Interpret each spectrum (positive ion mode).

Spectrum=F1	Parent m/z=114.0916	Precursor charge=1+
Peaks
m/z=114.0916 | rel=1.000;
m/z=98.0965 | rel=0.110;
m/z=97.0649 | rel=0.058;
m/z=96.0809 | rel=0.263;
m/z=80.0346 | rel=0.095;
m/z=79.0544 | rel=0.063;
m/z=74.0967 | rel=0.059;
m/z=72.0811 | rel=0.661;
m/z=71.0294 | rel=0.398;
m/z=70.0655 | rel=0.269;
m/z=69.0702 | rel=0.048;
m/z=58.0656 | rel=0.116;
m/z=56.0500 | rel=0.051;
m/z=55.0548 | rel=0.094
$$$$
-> The ion is C6H12NO+. tR 362 s.
Annotated peaks: 55.0548: C4H7+ (loss of C2H5NO); 56.0500: C3H6N+ (loss of C3H6O); 58.0656: C3H8N+ (loss of C3H4O); 69.0702: C5H9+ (loss of CH3NO); 70.0655: C4H8N+ (loss of C2H4O); 72.0811: C4H10N+ (loss of C2H2O); 79.0544: C6H7+ (loss of H2O + NH3); 96.0809: C6H10N+ (loss of H2O); 97.0649: C6H9O+ (loss of NH3); 114.0916: C6H12NO+ precursor

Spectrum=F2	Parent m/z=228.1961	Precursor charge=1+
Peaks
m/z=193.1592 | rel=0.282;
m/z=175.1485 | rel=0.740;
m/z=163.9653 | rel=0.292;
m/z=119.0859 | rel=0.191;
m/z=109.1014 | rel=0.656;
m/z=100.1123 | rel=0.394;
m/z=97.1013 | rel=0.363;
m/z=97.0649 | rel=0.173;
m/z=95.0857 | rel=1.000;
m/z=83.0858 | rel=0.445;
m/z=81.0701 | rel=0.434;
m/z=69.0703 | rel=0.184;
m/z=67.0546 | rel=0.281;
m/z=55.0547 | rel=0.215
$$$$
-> The ion is C13H26NO2+. tR 365 s.
Annotated peaks: 55.0547: C4H7+; 67.0546: C5H7+; 69.0703: C5H9+; 81.0701: C6H9+; 83.0858: C6H11+; 95.0857: C7H11+; 97.0649: C6H9O+; 97.1013: C7H13+; 100.1123: C6H14N+; 109.1014: C8H13+; 119.0859: C9H11+; 175.1485: C13H19+ (loss of 2 H2O + NH3); 193.1592: C13H21O+ (loss of H2O + NH3)

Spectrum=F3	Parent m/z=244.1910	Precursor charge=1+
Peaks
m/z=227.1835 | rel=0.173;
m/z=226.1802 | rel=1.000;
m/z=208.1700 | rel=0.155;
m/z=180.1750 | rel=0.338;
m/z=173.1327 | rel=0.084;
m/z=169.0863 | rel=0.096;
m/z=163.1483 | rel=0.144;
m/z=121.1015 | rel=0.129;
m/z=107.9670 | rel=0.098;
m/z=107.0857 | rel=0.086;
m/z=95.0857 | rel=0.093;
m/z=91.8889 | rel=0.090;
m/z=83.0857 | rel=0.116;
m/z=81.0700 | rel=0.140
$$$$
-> C13H26NO3+; most likely C13H25NO3 as [M+H]+. No structure assigned. tR 350 s.
Annotated peaks: 81.0700: C6H9+; 83.0857: C6H11+; 95.0857: C7H11+; 107.0857: C8H11+; 121.1015: C9H13+; 163.1483: C12H19+ (loss of CH7NO3); 173.1327: C13H17+ (loss of H9NO3); 180.1750: C12H22N+ (loss of CH2O2 + H2O); 208.1700: C13H22NO+ (loss of 2 H2O); 226.1802: C13H24NO2+ (loss of H2O)
Chance of each structure for C13H25NO3 [M+H]+: 13-amino-13-oxotridecanoic acid, NC(=O)CCCCCCCCCCCC(=O)O (in silico) (21%); none of these (79%)

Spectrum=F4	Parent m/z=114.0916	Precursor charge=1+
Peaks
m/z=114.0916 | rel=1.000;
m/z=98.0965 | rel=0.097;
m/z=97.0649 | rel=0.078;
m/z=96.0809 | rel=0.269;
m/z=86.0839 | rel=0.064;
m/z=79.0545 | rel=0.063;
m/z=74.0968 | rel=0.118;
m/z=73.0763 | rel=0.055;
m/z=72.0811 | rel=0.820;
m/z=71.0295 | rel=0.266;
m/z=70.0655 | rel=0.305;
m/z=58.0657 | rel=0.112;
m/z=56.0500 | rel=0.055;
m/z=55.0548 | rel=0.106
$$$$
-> The ion is C6H12NO+. tR 373 s.
Annotated peaks: 55.0548: C4H7+ (loss of C2H5NO); 56.0500: C3H6N+ (loss of C3H6O); 58.0657: C3H8N+ (loss of C3H4O); 70.0655: C4H8N+ (loss of C2H4O); 72.0811: C4H10N+ (loss of C2H2O); 79.0545: C6H7+ (loss of H2O + NH3); 96.0809: C6H10N+ (loss of H2O); 97.0649: C6H9O+ (loss of NH3); 114.0916: C6H12NO+ precursor

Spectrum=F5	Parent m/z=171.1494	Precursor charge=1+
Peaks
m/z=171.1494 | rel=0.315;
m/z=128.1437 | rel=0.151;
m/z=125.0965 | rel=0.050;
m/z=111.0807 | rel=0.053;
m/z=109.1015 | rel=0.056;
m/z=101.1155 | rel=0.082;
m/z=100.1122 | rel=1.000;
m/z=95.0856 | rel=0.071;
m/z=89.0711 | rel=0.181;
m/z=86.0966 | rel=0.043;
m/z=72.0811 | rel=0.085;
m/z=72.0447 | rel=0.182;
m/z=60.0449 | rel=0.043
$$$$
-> C9H19N2O+; most likely C9H18N2O as [M+H]+. No structure assigned. tR 385 s.
Annotated peaks: 60.0449: C2H6NO+; 72.0447: C3H6NO+ (loss of C6H13N); 72.0811: C4H10N+ (loss of C5H9NO); 86.0966: C5H12N+ (loss of C4H7NO); 89.0711: C3H9N2O+ (loss of C6H10); 95.0856: C7H11+ (loss of C2H8N2O); 100.1122: C6H14N+ (loss of C3H5NO); 109.1015: C8H13+ (loss of CH6N2O); 111.0807: C7H11O+ (loss of C2H8N2); 125.0965: C8H13O+ (loss of CH6N2); 128.1437: C8H18N+ (loss of HNCO); 171.1494: C9H19N2O+ precursor
Chance of each structure for C9H18N2O [M+H]+: 3-amino-N-cyclohexylpropanamide, NCCC(=O)NC1CCCCC1 (4%); 1-Cyclohexyl-3-ethylurea, CCNC(=O)NC1CCCCC1 (4%); 2-amino-N-cyclohexylpropanamide, CC(N)C(=O)NC1CCCCC1 (3%); none of these (89%)

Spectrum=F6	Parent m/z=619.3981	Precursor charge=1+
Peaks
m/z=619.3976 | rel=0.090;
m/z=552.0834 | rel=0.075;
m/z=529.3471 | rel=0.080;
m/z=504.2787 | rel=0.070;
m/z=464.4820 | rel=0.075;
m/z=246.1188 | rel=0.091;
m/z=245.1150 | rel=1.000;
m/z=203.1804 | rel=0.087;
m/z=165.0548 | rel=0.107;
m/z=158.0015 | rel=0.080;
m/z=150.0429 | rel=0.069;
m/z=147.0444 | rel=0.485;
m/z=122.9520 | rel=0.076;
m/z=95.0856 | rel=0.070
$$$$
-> No annotation. tR 373 s.

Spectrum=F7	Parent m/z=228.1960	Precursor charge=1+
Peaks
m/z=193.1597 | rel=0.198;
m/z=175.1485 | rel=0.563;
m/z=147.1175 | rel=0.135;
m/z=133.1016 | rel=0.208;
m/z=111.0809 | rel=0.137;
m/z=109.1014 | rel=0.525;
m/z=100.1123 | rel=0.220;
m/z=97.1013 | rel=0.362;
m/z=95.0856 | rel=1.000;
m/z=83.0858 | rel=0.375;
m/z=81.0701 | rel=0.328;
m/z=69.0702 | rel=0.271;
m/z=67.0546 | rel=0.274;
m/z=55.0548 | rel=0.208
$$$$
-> The ion is C13H26NO2+. Likely class: Fatty Acyls. tR 354 s.
Annotated peaks: 55.0548: C4H7+; 67.0546: C5H7+; 69.0702: C5H9+; 81.0701: C6H9+; 83.0858: C6H11+; 95.0856: C7H11+; 97.1013: C7H13+; 100.1123: C6H14N+; 109.1014: C8H13+; 111.0809: C7H11O+; 133.1016: C10H13+ (loss of C3H13NO2); 147.1175: C11H15+ (loss of C2H11NO2); 175.1485: C13H19+ (loss of 2 H2O + NH3); 193.1597: C13H21O+ (loss of H2O + NH3)

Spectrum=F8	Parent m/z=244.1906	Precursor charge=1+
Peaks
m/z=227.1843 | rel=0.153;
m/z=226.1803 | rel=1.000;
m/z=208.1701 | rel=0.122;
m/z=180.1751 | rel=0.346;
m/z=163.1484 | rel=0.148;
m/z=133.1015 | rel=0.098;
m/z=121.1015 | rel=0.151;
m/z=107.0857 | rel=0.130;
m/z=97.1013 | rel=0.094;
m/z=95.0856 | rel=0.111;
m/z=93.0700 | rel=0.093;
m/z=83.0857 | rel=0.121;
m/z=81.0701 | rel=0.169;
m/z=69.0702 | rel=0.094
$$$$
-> C13H26NO3+; most likely C13H25NO3 as [M+H]+. No structure assigned. tR 366 s.
Annotated peaks: 69.0702: C5H9+; 81.0701: C6H9+; 83.0857: C6H11+; 93.0700: C7H9+; 95.0856: C7H11+; 97.1013: C7H13+; 107.0857: C8H11+; 121.1015: C9H13+; 133.1015: C10H13+; 163.1484: C12H19+ (loss of CH7NO3); 180.1751: C12H22N+ (loss of CH2O2 + H2O); 208.1701: C13H22NO+ (loss of 2 H2O); 226.1803: C13H24NO2+ (loss of H2O)
Chance of each structure for C13H25NO3 [M+H]+: 13-amino-13-oxotridecanoic acid, NC(=O)CCCCCCCCCCCC(=O)O (in silico) (21%); none of these (79%)

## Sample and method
Source: Homo sapiens
Instrument: Q Exactive
Preparation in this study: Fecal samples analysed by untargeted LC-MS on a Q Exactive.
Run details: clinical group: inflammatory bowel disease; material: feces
Project: IBD Stool Samples Metabolomics
